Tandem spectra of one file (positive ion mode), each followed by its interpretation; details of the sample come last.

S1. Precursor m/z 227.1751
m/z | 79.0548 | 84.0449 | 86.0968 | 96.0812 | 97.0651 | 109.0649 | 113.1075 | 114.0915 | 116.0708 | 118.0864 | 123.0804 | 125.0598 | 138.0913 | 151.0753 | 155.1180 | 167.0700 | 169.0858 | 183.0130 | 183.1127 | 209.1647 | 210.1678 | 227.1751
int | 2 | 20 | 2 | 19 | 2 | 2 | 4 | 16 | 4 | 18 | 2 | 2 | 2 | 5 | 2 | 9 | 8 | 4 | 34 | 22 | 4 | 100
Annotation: Composition C12H23N2O2+; not identified further. Observed at 1.0 min.
Peak assignments: 227.1751 C12H23N2O2+ (precursor) | 209.1647 C12H21N2O+ (H2O lost) | 183.1127 C9H15N2O2+ (C3H8 lost) | 155.1180 C8H15N2O+ (C4H8O lost) | 138.0913 C8H12NO+ (C4H11NO lost) | 125.0598 C7H9O2+ | 123.0804 C8H11O+ | 118.0864 C5H12NO2+ | 116.0708 C5H10NO2+ | 114.0915 C6H12NO+ | 113.1075 C6H13N2+ | 109.0649 C7H9O+ | 97.0651 C6H9O+ | 96.0812 C6H10N+ | 86.0968 C5H12N+ | 84.0449 C4H6NO+ | 79.0548 C6H7+

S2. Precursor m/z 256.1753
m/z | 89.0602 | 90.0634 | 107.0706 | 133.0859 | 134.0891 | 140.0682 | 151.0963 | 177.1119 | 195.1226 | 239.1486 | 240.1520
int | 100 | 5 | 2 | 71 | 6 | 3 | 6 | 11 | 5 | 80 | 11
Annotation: [M+NH4]+ of C10H22O6: pentaethylene glycol, OCCOCCOCCOCCOCCO. Class: Organooxygen compounds. Observed at 1.0 min.
Peak assignments: 239.1486 C10H23O6+ (NH3 lost) | 195.1226 C8H19O5+ (piece *OCCOCCOCCOCCO) | 177.1119 C8H17O4+ (piece *CCOCCOCCOCCO) | 151.0963 C6H15O4+ (piece *OCCOCCOCCO) | 89.0602 C4H9O2+ (piece *CCOCCO)
Chance of each structure for C10H22O6 [M+NH4]+: pentaethylene glycol, OCCOCCOCCOCCOCCO, p=0.91 | not listed, p=0.09

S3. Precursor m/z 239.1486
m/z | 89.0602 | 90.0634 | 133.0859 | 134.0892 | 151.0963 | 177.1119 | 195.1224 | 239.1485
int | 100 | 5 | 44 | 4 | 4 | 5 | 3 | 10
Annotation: Composition C10H23O6+; not identified further. Class: Organooxygen compounds. May be an in-source fragment. Observed at 1.0 min.
Peak assignments: 239.1485 C10H23O6+ (precursor) | 177.1119 C8H17O4+ (C2H6O2 lost) | 89.0602 C4H9O2+

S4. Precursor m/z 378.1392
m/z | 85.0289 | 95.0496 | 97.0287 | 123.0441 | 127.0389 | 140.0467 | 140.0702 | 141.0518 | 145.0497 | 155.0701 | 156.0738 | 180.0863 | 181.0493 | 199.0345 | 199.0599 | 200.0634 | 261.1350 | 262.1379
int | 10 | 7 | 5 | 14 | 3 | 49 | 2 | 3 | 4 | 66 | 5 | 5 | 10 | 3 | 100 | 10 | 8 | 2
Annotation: Glucosyringic acid, COc1cc(C(=O)O)cc(OC)c1OC1OC(CO)C(O)C(O)C1O or a close isomer (C15H20O10, [M+NH4]+). Class: Tannins. Observed at 1.0 min.
Peak assignments: 199.0599 C9H11O5+ | 181.0493 C9H9O4+ | 180.0863 C6H14NO5+ | 155.0701 C8H11O3+ | 140.0467 C7H8O3+• | 123.0441 C7H7O2+ | 97.0287 C5H5O2+ | 95.0496 C6H7O+ | 85.0289 C4H5O2+
Chance of each structure for C15H20O10 [M+NH4]+: Glucosyringic acid, COc1cc(C(=O)O)cc(OC)c1OC1OC(CO)C(O)C(O)C1O, p=0.40 | Benzoic acid + 1O, 2MeO, O-Hex, COc1cc(C(=O)OC2OC(CO)C(O)C(O)C2O)cc(OC)c1O, p=0.12 | not listed, p=0.48

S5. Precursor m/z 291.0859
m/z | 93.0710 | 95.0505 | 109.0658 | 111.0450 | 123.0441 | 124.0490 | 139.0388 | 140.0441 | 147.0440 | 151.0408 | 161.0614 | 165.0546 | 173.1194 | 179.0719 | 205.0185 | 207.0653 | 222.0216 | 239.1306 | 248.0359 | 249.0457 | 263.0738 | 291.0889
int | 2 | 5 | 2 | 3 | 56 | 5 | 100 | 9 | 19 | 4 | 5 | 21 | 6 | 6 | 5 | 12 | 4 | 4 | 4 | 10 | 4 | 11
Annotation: epicatechin, C15H14O6, [M+H]+, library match (level 2). SMILES Oc1cc(O)c2c(c1)OC(c1ccc(O)c(O)c1)C(O)C2 Alternative with the same formula: 3`,4,4`,5,7-Pentahydroxyflavan (Oc1cc(O)c2c(c1)OC(c1ccc(O)c(O)c1)CC2O). (Flavonoids). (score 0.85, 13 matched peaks). Observed at 1.0 min.
Peak assignments: 291.0889 C15H15O6+ (precursor) | 207.0653 C11H11O4+ (C4H4O2 lost) | 165.0546 C9H9O3+ | 147.0440 C9H7O2+ | 139.0388 C7H7O3+ | 123.0441 C7H7O2+

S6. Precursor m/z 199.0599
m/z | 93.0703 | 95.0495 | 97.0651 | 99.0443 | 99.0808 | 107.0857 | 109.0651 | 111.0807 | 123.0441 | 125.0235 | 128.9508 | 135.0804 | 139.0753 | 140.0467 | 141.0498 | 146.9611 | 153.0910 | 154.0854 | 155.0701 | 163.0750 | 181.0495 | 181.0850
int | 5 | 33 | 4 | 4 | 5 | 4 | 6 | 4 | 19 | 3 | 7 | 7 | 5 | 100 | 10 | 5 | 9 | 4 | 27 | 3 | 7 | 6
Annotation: Level 3: C9H10O5 | [M+H]+ | Syringic acid or isomer | COc1cc(C(=O)O)cc(OC)c1O. Class: Benzenoids / Benzene and substituted derivatives. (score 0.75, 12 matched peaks) Co-elutes with S4, which gives this ion as a fragment: possibly formed in the source. Observed at 1.1 min.
Peak assignments: 181.0495 C9H9O4+ (H2O lost) | 155.0701 C8H11O3+ (CO2 lost) | 140.0467 C7H8O3+• | 125.0235 C6H5O3+ (C3H6O2 lost) | 123.0441 C7H7O2+ (C2H4O3 lost) | 95.0495 C6H7O+

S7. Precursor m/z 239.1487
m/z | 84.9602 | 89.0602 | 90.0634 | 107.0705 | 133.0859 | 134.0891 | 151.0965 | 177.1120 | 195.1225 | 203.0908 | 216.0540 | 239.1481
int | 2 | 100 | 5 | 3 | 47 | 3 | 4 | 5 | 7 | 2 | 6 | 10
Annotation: Composition C10H23O6+; not identified further. Class: Organooxygen compounds. May be an in-source fragment. Observed at 1.1 min.
Peak assignments: 239.1481 C10H23O6+ (precursor) | 195.1225 C8H19O5+ (C2H4O lost) | 177.1120 C8H17O4+ (C2H6O2 lost) | 151.0965 C6H15O4+ (C4H8O2 lost) | 89.0602 C4H9O2+

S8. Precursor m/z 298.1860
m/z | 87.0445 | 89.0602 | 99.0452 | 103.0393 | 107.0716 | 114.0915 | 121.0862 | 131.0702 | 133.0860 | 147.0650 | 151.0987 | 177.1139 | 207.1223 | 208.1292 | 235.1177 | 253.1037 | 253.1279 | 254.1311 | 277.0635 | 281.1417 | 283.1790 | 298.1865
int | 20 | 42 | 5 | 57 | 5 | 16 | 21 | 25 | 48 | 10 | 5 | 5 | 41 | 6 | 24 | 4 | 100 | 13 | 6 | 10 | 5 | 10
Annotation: C12H28NO7+; most likely C12H24O7 as [M+NH4]+. No structure assigned. Class: Carboxylic acids and derivatives. Observed at 1.1 min.
Peak assignments: 298.1865 C12H28NO7+ (precursor) | 253.1279 C10H21O7+ (C2H7N lost) | 235.1177 C10H19O6+ (C2H9NO lost) | 207.1223 C9H19O5+ (C3H9NO2 lost) | 147.0650 C6H11O4+ | 131.0702 C6H11O3+ | 121.0862 C5H13O3+ | 103.0393 C4H7O3+ | 89.0602 C4H9O2+ | 87.0445 C4H7O2+
Chance of each structure for C12H24O7 [M+NH4]+: CCOC(=O)COCCOCCOCCOCCO, p=0.48 | not listed, p=0.52

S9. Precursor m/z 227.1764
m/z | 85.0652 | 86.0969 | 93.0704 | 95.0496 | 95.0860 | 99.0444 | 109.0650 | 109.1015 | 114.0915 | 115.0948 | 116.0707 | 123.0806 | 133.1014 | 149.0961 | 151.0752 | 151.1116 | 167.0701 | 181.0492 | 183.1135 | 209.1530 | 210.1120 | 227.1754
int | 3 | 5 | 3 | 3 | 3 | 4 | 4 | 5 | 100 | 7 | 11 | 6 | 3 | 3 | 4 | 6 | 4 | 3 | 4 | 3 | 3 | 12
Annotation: Composition C12H23N2O2+; not identified further. Class: Carboxylic acids and derivatives. Observed at 1.2 min.
Peak assignments: 227.1754 C12H23N2O2+ (precursor) | 183.1135 C9H15N2O2+ (C3H8 lost) | 151.1116 C10H15O+ (C2H8N2O lost) | 123.0806 C8H11O+ | 116.0707 C5H10NO2+ | 114.0915 C6H12NO+ | 109.1015 C8H13+ | 86.0969 C5H12N+

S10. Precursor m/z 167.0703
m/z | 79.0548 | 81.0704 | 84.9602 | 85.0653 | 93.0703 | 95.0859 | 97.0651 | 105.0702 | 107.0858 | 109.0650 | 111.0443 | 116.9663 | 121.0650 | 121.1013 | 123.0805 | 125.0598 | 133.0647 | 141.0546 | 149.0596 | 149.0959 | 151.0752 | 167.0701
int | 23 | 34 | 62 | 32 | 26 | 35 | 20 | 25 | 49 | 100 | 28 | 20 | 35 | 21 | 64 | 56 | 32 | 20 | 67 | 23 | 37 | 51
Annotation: Composition C9H11O3+; not identified further. Observed at 1.2 min.
Peak assignments: 167.0701 C9H11O3+ (precursor) | 149.0596 C9H9O2+ (H2O lost) | 141.0546 C7H9O3+ (C2H2 lost) | 125.0598 C7H9O2+ (C2H2O lost) | 123.0805 C8H11O+ (CO2 lost) | 121.0650 C8H9O+ (CH2O2 lost) | 111.0443 C6H7O2+ (C3H4O lost) | 109.0650 C7H9O+ (C2H2O2 lost) | 105.0702 C8H9+ (CH2O3 lost) | 97.0651 C6H9O+ (C3H2O2 lost) | 95.0859 C7H11+ (C2O3 lost) | 93.0703 C7H9+ (C2H2O3 lost) | 85.0653 C5H9O+ (C4H2O2 lost) | 81.0704 C6H9+ (C3H2O3 lost) | 79.0548 C6H7+ (C3H4O3 lost)

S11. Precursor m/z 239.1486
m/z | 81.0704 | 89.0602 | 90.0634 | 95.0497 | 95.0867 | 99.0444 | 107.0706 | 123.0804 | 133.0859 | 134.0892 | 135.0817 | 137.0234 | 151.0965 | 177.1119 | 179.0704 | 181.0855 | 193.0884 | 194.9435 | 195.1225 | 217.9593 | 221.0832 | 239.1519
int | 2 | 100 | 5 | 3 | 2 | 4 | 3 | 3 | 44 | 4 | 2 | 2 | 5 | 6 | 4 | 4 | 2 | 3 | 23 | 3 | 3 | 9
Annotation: Composition C10H23O6+; not identified further. Class: Organooxygen compounds. May be an in-source fragment. Observed at 1.2 min.
Peak assignments: 239.1519 C10H23O6+ (precursor) | 195.1225 C8H19O5+ (C2H4O lost) | 177.1119 C8H17O4+ (C2H6O2 lost) | 151.0965 C6H15O4+ (C4H8O2 lost) | 99.0444 C5H7O2+ | 89.0602 C4H9O2+

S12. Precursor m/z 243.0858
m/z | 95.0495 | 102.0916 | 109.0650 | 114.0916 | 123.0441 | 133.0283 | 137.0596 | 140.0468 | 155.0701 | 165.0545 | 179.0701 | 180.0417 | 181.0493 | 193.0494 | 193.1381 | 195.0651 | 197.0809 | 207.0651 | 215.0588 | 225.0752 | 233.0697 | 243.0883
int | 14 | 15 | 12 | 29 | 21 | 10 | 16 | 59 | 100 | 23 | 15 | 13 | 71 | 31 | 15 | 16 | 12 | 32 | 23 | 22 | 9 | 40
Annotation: C11H15O6+; most likely C11H14O6 as [M+H]+. No structure assigned. Class: Organooxygen compounds. Observed at 1.2 min.
Peak assignments: 243.0883 C11H15O6+ (precursor) | 225.0752 C11H13O5+ (H2O lost) | 207.0651 C11H11O4+ (2 H2O lost) | 197.0809 C10H13O4+ (CH2O2 lost) | 195.0651 C10H11O4+ (CH4O2 lost) | 193.0494 C10H9O4+ (CH6O2 lost) | 181.0493 C9H9O4+ (C2H6O2 lost) | 180.0417 C9H8O4+• | 179.0701 C10H11O3+ (CH2O2 + H2O lost) | 165.0545 C9H9O3+ (C2H6O3 lost) | 155.0701 C8H11O3+ (C3H4O3 lost) | 140.0468 C7H8O3+• | 137.0596 C8H9O2+ | 133.0283 C8H5O2+ | 123.0441 C7H7O2+ | 109.0650 C7H9O+ | 95.0495 C6H7O+
Chance of each structure for C11H14O6 [M+H]+: 2,3-dihydroxy-1-(4-hydroxy-3,5-dimethoxyphenyl)propan-1-one, COc1cc(C(=O)C(O)CO)cc(OC)c1O, p=0.48 | methyl 2-hydroxy-2-(4-hydroxy-3,5-dimethoxyphenyl)acetate, COC(=O)C(O)c1cc(OC)c(O)c(OC)c1, p=0.04 | not listed, p=0.48

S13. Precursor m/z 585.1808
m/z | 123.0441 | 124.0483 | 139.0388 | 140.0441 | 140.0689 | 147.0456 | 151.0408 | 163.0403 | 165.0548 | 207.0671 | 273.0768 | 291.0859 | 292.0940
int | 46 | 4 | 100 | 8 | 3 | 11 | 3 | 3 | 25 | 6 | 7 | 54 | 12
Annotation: Composition C26H33O15+; not identified further. Class: Flavonoids. Observed at 1.3 min.
Peak assignments: 292.0940 C15H16O6+• | 291.0859 C15H15O6+ | 273.0768 C15H13O5+ | 165.0548 C9H9O3+ | 139.0388 C7H7O3+ | 123.0441 C7H7O2+

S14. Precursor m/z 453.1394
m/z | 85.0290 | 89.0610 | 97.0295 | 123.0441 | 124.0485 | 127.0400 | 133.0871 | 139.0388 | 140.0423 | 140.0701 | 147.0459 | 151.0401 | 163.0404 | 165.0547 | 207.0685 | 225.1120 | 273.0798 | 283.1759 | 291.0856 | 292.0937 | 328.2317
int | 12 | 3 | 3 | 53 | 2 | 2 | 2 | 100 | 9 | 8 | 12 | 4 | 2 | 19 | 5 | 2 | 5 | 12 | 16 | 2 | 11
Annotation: C21H25O11+; most likely C21H24O11 as [M+H]+. No structure assigned. Class: Flavonoids. Observed at 1.3 min.
Peak assignments: 291.0856 C15H15O6+ | 165.0547 C9H9O3+ | 151.0401 C8H7O3+ | 139.0388 C7H7O3+ | 123.0441 C7H7O2+ | 85.0290 C4H5O2+
Chance of each structure for C21H24O11 [M+H]+: Catechin 7-O-glucopyranoside, OCC1OC(Oc2cc(O)c3c(c2)OC(c2ccc(O)c(O)c2)C(O)C3)C(O)C(O)C1O, p=0.50 | Catechin-5-O-glucoside, OCC1OC(Oc2cc(O)cc3c2CC(O)C(c2ccc(O)c(O)c2)O3)C(O)C(O)C1O, p=0.17 | Catechin 4'-O-glucopyranoside, OCC1OC(Oc2ccc(C3Oc4cc(O)cc(O)c4CC3O)cc2O)C(O)C(O)C1O, p=0.07 | Catechin 3'-glucoside, OCC1OC(Oc2cc(C3Oc4cc(O)cc(O)c4CC3O)ccc2O)C(O)C(O)C1O, p=0.05 | not listed, p=0.21

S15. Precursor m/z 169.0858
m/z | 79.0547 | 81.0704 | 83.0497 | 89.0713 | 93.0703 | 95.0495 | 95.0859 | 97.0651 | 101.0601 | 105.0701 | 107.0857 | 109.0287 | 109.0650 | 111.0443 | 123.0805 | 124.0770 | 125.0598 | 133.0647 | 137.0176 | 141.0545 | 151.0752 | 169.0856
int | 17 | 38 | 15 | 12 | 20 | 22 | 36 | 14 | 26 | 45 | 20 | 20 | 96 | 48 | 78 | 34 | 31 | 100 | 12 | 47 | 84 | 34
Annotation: Composition C9H13O3+; not identified further. Observed at 1.3 min.
Peak assignments: 169.0856 C9H13O3+ (precursor) | 151.0752 C9H11O2+ (H2O lost) | 141.0545 C7H9O3+ (C2H4 lost) | 133.0647 C9H9O+ (2 H2O lost) | 125.0598 C7H9O2+ (C2H4O lost) | 123.0805 C8H11O+ (CH2O2 lost) | 111.0443 C6H7O2+ (C3H6O lost) | 109.0650 C7H9O+ (C2H4O2 lost) | 109.0287 C6H5O2+ (C3H8O lost) | 107.0857 C8H11+ (CH2O3 lost) | 105.0701 C8H9+ (CH2O2 + H2O lost) | 101.0601 C5H9O2+ (C4H4O lost) | 97.0651 C6H9O+ (C3H4O2 lost) | 95.0859 C7H11+ (C2H2O3 lost) | 95.0495 C6H7O+ (C3H6O2 lost) | 93.0703 C7H9+ (C2H4O3 lost) | 83.0497 C5H7O+ (C4H6O2 lost) | 81.0704 C6H9+ (C3H4O3 lost) | 79.0547 C6H7+ (C3H6O3 lost)

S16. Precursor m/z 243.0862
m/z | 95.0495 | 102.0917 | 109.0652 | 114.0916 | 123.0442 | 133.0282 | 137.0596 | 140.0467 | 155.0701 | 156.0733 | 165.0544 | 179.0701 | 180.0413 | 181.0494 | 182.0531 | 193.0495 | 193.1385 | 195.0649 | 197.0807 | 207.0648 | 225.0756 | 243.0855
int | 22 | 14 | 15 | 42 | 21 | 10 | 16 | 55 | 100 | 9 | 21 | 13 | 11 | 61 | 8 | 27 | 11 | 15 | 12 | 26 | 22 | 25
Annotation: C11H15O6+; most likely C11H14O6 as [M+H]+. No structure assigned. Observed at 1.3 min.
Peak assignments: 243.0855 C11H15O6+ (precursor) | 225.0756 C11H13O5+ (H2O lost) | 207.0648 C11H11O4+ (2 H2O lost) | 197.0807 C10H13O4+ (CH2O2 lost) | 195.0649 C10H11O4+ (CH4O2 lost) | 193.0495 C10H9O4+ (CH6O2 lost) | 181.0494 C9H9O4+ (C2H6O2 lost) | 180.0413 C9H8O4+• | 179.0701 C10H11O3+ (CH2O2 + H2O lost) | 165.0544 C9H9O3+ (C2H6O3 lost) | 155.0701 C8H11O3+ (C3H4O3 lost) | 140.0467 C7H8O3+• | 137.0596 C8H9O2+ | 133.0282 C8H5O2+ | 123.0442 C7H7O2+ | 109.0652 C7H9O+ | 95.0495 C6H7O+
Chance of each structure for C11H14O6 [M+H]+: 2,3-dihydroxy-1-(4-hydroxy-3,5-dimethoxyphenyl)propan-1-one, COc1cc(C(=O)C(O)CO)cc(OC)c1O, p=0.44 | methyl 2-hydroxy-2-(4-hydroxy-3,5-dimethoxyphenyl)acetate, COC(=O)C(O)c1cc(OC)c(O)c(OC)c1, p=0.04 | not listed, p=0.52

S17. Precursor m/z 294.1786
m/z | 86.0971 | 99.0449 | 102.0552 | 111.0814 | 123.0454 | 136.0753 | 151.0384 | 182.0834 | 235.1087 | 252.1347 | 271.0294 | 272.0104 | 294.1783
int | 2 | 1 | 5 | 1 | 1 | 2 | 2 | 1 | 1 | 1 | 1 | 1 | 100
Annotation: Composition C13H25N3NaO3+; not identified further. This ion alone may not settle the call. Observed at 1.4 min.
Peak assignments: 294.1783 C13H25N3NaO3+ (precursor) | 151.0384 C8H7O3+ | 136.0753 C8H10NO+ | 111.0814 C7H11O+ | 102.0552 C4H8NO2+ | 99.0449 C5H7O2+ | 86.0971 C5H12N+

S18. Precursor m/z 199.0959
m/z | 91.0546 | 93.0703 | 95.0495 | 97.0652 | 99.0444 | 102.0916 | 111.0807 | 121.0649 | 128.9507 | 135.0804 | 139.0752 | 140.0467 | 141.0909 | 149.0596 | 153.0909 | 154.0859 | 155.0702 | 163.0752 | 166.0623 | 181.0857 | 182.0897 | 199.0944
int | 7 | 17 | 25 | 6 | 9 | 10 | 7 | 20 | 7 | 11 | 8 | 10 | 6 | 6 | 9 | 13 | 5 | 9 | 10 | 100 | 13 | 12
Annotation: C10H15O4+; most likely C10H14O4 as [M+H]+. No structure assigned. Observed at 1.4 min.
Peak assignments: 199.0944 C10H15O4+ (precursor) | 181.0857 C10H13O3+ (H2O lost) | 163.0752 C10H11O2+ (2 H2O lost) | 155.0702 C8H11O3+ (C2H4O lost) | 153.0909 C9H13O2+ (CH2O2 lost) | 149.0596 C9H9O2+ (CH6O2 lost) | 141.0909 C8H13O2+ (C2H2O2 lost) | 140.0467 C7H8O3+• | 139.0752 C8H11O2+ (C2H4O2 lost) | 135.0804 C9H11O+ (CH2O2 + H2O lost) | 121.0649 C8H9O+ (C2H6O3 lost) | 111.0807 C7H11O+ (C3H4O3 lost) | 99.0444 C5H7O2+ | 97.0652 C6H9O+ | 95.0495 C6H7O+ | 93.0703 C7H9+ | 91.0546 C7H7+

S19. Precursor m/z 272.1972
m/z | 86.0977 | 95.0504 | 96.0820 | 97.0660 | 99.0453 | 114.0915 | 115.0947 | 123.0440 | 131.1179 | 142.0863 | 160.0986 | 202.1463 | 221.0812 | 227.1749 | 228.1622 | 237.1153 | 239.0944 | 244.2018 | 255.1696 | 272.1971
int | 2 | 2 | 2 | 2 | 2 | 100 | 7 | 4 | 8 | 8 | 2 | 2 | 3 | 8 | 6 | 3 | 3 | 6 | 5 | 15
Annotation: Composition C13H26N3O3+; not identified further. Observed at 1.4 min.
Peak assignments: 272.1971 C13H26N3O3+ (precursor) | 255.1696 C13H23N2O3+ (NH3 lost) | 244.2018 C12H26N3O2+ (CO lost) | 227.1749 C12H23N2O2+ (CH3NO lost) | 142.0863 C7H12NO2+ | 131.1179 C6H15N2O+ | 114.0915 C6H12NO+
Chance of each structure for C13H25N3O3 [M+H]+: NC(=O)CCCCCNC(=O)CCCCCNC=O (in silico), p=0.10 | not listed, p=0.90

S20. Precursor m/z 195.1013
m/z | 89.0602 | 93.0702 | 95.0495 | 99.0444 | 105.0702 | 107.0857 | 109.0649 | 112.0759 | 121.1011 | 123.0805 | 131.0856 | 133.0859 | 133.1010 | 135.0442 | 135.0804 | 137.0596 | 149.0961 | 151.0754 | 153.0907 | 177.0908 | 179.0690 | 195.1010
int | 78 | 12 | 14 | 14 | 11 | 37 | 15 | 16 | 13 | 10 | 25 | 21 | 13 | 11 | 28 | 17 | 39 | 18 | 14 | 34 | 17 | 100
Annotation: Composition C11H15O3+; not identified further. Observed at 1.4 min.
Peak assignments: 195.1010 C11H15O3+ (precursor) | 177.0908 C11H13O2+ (H2O lost) | 153.0907 C9H13O2+ (C2H2O lost) | 151.0754 C9H11O2+ (C2H4O lost) | 149.0961 C10H13O+ (CH2O2 lost) | 137.0596 C8H9O2+ (C3H6O lost) | 135.0804 C9H11O+ (C2H4O2 lost) | 135.0442 C8H7O2+ (C3H8O lost) | 131.0856 C10H11+ (CH2O2 + H2O lost) | 123.0805 C8H11O+ (C3H4O2 lost) | 121.1011 C9H13+ (C2H2O3 lost) | 109.0649 C7H9O+ (C4H6O2 lost) | 107.0857 C8H11+ (C3H4O3 lost) | 105.0702 C8H9+ (C3H6O3 lost) | 99.0444 C5H7O2+ (C6H8O lost) | 95.0495 C6H7O+ | 93.0702 C7H9+

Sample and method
Listed for the study as a whole: Homo sapiens, environmental samples
Acquired on: Orbitrap (Q-Exactive)
Preparation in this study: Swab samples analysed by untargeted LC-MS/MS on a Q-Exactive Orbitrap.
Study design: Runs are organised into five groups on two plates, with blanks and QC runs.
Material: swab
